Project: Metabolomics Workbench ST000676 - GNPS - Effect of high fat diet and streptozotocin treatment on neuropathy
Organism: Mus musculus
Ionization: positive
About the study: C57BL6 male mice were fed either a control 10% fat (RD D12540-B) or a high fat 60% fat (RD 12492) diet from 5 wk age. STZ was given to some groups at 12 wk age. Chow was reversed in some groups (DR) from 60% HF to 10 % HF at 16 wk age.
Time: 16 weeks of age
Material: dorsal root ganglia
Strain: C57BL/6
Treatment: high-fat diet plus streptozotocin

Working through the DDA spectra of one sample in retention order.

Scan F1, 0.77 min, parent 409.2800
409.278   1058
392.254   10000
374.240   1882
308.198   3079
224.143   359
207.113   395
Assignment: Best ion formula, uncertain: C21H37N4O4+. Confidence 0.89.
Peak formulas, by exact mass: 392.254 C21H34N3O4+ (loss of NH3) | 409.278 precursor

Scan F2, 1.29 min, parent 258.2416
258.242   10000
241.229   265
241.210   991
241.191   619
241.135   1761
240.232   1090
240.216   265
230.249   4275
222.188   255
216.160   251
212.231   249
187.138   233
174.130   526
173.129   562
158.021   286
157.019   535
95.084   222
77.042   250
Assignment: Composition C15H32NO2+; not identified further. Confidence 0.97.
Peak formulas, by exact mass: 230.249 C14H32NO+ (loss of CO) | 240.232 C15H30NO+ (loss of H2O) | 258.242 precursor

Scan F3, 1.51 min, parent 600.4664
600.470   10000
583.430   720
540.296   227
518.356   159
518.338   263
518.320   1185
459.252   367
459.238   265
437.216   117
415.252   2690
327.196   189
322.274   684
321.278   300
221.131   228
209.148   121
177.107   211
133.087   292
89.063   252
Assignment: Composition C30H66NO10+; not identified further. Class: Organooxygen compounds. Confidence 1.00.
Peak formulas, by exact mass: 133.087 C6H13O3+ | 321.278 C21H37O2+ | 322.274 C20H36NO2+ | 415.252 C18H39O10+ | 600.470 precursor
